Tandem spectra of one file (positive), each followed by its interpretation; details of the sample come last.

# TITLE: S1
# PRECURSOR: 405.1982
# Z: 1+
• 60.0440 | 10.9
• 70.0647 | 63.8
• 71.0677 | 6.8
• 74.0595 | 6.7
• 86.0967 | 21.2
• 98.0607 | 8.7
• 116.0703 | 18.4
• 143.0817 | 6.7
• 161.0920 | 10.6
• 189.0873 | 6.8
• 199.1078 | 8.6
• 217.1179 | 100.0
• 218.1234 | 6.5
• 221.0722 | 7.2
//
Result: Ion C16H29N4O8+, likely [M+H]+ of C16H28N4O8; structure open. Class: Polypeptides. Estimated probability 0.95. Elutes at 175 s.
Annotated peaks: 60.0440 C2H6NO+ | 70.0647 C4H8N+ | 74.0595 C3H8NO+ | 86.0967 C5H12N+ | 98.0607 C5H8NO+ | 116.0703 C5H10NO2+ | 143.0817 C6H11N2O2+ | 161.0920 C6H13N2O3+ | 189.0873 C7H13N2O4+ | 199.1078 C9H15N2O3+ | 217.1179 C9H17N2O4+
Possible structures for C16H28N4O8 [M+H]+ (probability): 0.18 CC(O)C(NC(=O)C1CCCN1C(=O)C(NC(=O)C(N)CO)C(C)O)C(=O)O (in silico) | 0.82 not listed

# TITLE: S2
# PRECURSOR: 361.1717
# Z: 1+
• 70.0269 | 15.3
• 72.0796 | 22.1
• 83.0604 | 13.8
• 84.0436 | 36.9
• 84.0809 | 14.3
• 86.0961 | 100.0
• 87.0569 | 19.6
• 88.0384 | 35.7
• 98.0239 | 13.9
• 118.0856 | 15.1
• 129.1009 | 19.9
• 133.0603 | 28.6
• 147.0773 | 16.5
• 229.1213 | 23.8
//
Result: Ion C14H25N4O7+, likely [M+H]+ of C14H24N4O7; structure open. Estimated probability 0.94. Elutes at 175 s.
Annotated peaks: 83.0604 C4H7N2+ | 84.0436 C4H6NO+ | 84.0809 C5H10N+ | 86.0961 C5H12N+ | 98.0239 C4H4NO2+ | 118.0856 C5H12NO2+ | 133.0603 C4H9N2O3+ | 147.0773 C5H11N2O3+ | 229.1213 C13H15N3O+•

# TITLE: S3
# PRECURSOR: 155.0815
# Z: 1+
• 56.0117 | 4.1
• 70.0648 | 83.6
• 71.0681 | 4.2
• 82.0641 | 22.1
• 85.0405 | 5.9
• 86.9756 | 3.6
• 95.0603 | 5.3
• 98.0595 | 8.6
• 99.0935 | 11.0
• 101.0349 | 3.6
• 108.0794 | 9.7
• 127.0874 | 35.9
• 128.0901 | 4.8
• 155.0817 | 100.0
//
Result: Ion formula C7H11N2O2+; adduct and structure open. Class: Carboxylic acids and derivatives. May be an in-source fragment. Estimated probability 1.00. Elutes at 177 s.
Annotated peaks: 70.0648 C4H8N+ loss of C3H3NO2 | 85.0405 C3H5N2O+ loss of C4H6O | 95.0603 C5H7N2+ loss of C2H4O2 | 98.0595 C5H8NO+ loss of C2H3NO | 101.0349 C3H5N2O2+ loss of C4H6 | 127.0874 C6H11N2O+ loss of CO | 155.0817 precursor

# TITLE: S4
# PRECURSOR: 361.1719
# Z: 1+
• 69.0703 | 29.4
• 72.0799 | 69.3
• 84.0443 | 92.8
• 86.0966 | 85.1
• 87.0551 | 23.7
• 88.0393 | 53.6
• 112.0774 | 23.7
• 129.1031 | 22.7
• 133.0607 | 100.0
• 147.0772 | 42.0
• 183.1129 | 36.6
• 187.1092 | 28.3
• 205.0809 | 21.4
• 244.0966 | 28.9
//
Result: Ion C14H25N4O7+, likely [M+H]+ of C14H24N4O7; structure open. Estimated probability 0.94. Elutes at 178 s.
Annotated peaks: 69.0703 C5H9+ | 72.0799 C4H10N+ | 84.0443 C4H6NO+ | 86.0966 C5H12N+ | 87.0551 C3H7N2O+ | 88.0393 C3H6NO2+ | 129.1031 C6H13N2O+ | 133.0607 C4H9N2O3+ | 147.0772 C5H11N2O3+ | 183.1129 C9H15N2O2+ | 244.0966 C12H12N4O2+•

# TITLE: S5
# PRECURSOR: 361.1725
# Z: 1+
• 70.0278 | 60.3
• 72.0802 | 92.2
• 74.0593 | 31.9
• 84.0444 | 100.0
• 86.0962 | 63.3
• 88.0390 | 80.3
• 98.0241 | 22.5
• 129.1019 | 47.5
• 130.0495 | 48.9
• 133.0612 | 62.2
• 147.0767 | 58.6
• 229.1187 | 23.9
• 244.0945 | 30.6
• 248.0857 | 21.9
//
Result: Ion C14H25N4O7+, likely [M+H]+ of C14H24N4O7; structure open. Estimated probability 0.93. Elutes at 178 s.
Annotated peaks: 72.0802 C4H10N+ | 74.0593 C3H8NO+ | 84.0444 C4H6NO+ | 86.0962 C5H12N+ | 88.0390 C3H6NO2+ | 98.0241 C4H4NO2+ | 129.1019 C6H13N2O+ | 130.0495 C5H8NO3+ | 133.0612 C4H9N2O3+ | 147.0767 C5H11N2O3+ | 229.1187 C10H17N2O4+ | 244.0945 C11H16O6+•

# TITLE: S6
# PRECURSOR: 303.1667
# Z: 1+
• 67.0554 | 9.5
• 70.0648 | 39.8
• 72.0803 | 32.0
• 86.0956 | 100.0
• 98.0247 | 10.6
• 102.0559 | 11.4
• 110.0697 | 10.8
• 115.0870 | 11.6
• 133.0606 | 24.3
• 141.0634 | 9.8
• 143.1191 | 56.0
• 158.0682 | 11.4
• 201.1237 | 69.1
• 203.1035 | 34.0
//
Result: Ion C12H23N4O5+, likely [M+H]+ of C12H22N4O5; structure open. Class: Polypeptides. Estimated probability 0.94. Elutes at 178 s.
Annotated peaks: 70.0648 C4H8N+ | 72.0803 C4H10N+ | 86.0956 C5H12N+ | 98.0247 C4H4NO2+ | 102.0559 C4H8NO2+ | 115.0870 C5H11N2O+ | 133.0606 C4H9N2O3+ | 201.1237 C9H17N2O3+ | 203.1035 C8H15N2O4+
Possible structures for C12H22N4O5 [M+H]+ (probability): 0.10 Gly-Leu-Asn, CC(C)CC(NC(=O)CN)C(=O)NC(CC(N)=O)C(=O)O | 0.90 not listed

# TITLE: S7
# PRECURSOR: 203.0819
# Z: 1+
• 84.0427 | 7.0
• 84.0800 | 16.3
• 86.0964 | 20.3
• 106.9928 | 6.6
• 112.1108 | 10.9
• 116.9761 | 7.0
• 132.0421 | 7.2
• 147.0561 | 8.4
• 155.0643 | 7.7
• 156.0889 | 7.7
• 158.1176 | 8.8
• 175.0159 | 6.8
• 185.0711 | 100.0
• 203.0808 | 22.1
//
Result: Ion C11H11N2O2+, likely [M+H]+ of C11H10N2O2; structure open. Estimated probability 0.90. Elutes at 179 s.
Annotated peaks: 147.0561 C8H7N2O+ loss of C3H4O | 185.0711 C11H9N2O+ loss of H2O | 203.0808 precursor
Possible structures for C11H10N2O2 [M+H]+ (probability): 0.11 Vasicinone, O=c1c2ccccc2nc2n1CCC2O | 0.06 5-(4-methyl-3-pyridinyl)-1H-pyrrole-2-carboxylic acid, Cc1ccncc1-c1ccc(C(=O)O)[nH]1 | 0.83 not listed

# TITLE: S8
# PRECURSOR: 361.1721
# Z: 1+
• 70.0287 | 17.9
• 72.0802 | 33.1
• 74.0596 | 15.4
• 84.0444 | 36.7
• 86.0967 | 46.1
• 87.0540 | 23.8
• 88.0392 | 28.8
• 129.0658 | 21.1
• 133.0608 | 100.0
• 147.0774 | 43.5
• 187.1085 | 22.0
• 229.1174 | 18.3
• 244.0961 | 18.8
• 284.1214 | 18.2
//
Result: Ion C14H25N4O7+, likely [M+H]+ of C14H24N4O7; structure open. Estimated probability 0.95. Elutes at 179 s.
Annotated peaks: 70.0287 C3H4NO+ | 72.0802 C4H10N+ | 74.0596 C3H8NO+ | 84.0444 C4H6NO+ | 86.0967 C5H12N+ | 88.0392 C3H6NO2+ | 129.0658 C5H9N2O2+ | 133.0608 C4H9N2O3+ | 147.0774 C5H11N2O3+ | 187.1085 C8H15N2O3+ | 244.0961 C12H12N4O2+•

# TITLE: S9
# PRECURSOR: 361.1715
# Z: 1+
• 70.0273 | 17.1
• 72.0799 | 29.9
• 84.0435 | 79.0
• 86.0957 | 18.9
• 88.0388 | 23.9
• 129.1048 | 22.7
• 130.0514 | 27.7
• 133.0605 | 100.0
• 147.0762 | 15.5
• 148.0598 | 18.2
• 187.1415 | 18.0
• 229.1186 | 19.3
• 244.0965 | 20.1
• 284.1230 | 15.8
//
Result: Ion C14H25N4O7+, likely [M+H]+ of C14H24N4O7; structure open. Estimated probability 0.94. Elutes at 179 s.
Annotated peaks: 72.0799 C4H10N+ | 84.0435 C4H6NO+ | 86.0957 C5H12N+ | 88.0388 C3H6NO2+ | 133.0605 C4H9N2O3+ | 147.0762 C5H11N2O3+ | 148.0598 C5H10NO4+ | 229.1186 C10H17N2O4+ | 244.0965 C12H12N4O2+•

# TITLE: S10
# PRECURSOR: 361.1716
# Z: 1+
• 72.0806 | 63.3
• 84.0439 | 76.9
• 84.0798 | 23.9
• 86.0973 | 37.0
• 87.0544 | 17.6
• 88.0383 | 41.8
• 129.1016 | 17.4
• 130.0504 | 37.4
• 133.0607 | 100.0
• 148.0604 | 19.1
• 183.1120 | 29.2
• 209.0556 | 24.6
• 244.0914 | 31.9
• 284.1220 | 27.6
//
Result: Ion C14H25N4O7+, likely [M+H]+ of C14H24N4O7; structure open. Estimated probability 0.94. Elutes at 180 s.
Annotated peaks: 72.0806 C4H10N+ | 84.0439 C4H6NO+ | 84.0798 C5H10N+ | 86.0973 C5H12N+ | 87.0544 C3H7N2O+ | 129.1016 C6H13N2O+ | 130.0504 C5H8NO3+ | 133.0607 C4H9N2O3+ | 148.0604 C5H10NO4+ | 183.1120 C9H15N2O2+

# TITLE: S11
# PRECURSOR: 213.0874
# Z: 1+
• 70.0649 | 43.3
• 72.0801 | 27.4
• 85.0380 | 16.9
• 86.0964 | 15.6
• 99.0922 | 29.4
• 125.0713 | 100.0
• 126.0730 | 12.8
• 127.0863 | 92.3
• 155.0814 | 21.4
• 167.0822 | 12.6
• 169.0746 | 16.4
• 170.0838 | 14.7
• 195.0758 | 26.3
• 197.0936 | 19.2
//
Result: Ion C9H13N2O4+, likely [M+H]+ of C9H12N2O4; structure open. Class: Carboxylic acids and derivatives. Estimated probability 0.91. Elutes at 180 s.
Annotated peaks: 70.0649 C4H8N+ | 72.0801 C4H10N+ | 99.0922 C5H11N2+ | 125.0713 C6H9N2O+ loss of C3H4O3 | 127.0863 C6H11N2O+ loss of C3H2O3 | 155.0814 C7H11N2O2+ loss of C2H2O2 | 167.0822 C8H11N2O2+ loss of CH2O2 | 195.0758 C9H11N2O3+ loss of H2O
Possible structures for C9H12N2O4 [M+H]+ (probability): 0.49 O=C(O)CC1NC(=O)C2CCCN2C1=O | 0.03 2-(1-cyclobutyl-2,5-dioxoimidazolidin-4-yl)acetic acid, O=C(O)CC1NC(=O)N(C2CCC2)C1=O | 0.48 not listed

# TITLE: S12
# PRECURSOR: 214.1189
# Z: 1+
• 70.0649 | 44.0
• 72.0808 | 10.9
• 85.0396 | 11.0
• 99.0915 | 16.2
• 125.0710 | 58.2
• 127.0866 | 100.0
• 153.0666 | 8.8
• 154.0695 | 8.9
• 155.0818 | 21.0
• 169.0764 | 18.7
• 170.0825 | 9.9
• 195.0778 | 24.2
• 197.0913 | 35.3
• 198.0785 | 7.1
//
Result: Ion formula C9H16N3O3+; adduct and structure open. Estimated probability 0.99. Elutes at 181 s.
Annotated peaks: 70.0649 C4H8N+ | 72.0808 C4H10N+ | 85.0396 C3H5N2O+ | 99.0915 C5H11N2+ | 125.0710 C6H9N2O+ loss of C3H7NO2 | 127.0866 C6H11N2O+ loss of C3H5NO2 | 153.0666 C7H9N2O2+ loss of C2H7NO | 155.0818 C7H11N2O2+ loss of C2H5NO | 197.0913 C9H13N2O3+ loss of NH3
Possible structures for C9H15N3O3 [M+H]+ (probability): 0.16 2-[(2S,5S)-3,6-dioxo-5-propan-2-ylpiperazin-2-yl]acetamide, CC(C)C1NC(=O)C(CC(N)=O)NC1=O (in silico) | 0.11 3-amino-4-[(2S)-2-formylpyrrolidin-1-yl]-4-oxobutanamide, NC(=O)CC(N)C(=O)N1CCCC1C=O | 0.73 not listed

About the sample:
Sample origin: Pseudomonas aeruginosa
MS platform: timsTOF Pro
Study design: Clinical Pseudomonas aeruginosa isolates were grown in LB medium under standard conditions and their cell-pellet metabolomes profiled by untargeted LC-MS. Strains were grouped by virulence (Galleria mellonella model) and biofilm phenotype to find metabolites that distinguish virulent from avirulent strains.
Material: bacterial cell pellet
Medium: LB medium
Time: grown to OD600 about 2
Extract: methanol
Strain: isolate ZG8038581181
Method: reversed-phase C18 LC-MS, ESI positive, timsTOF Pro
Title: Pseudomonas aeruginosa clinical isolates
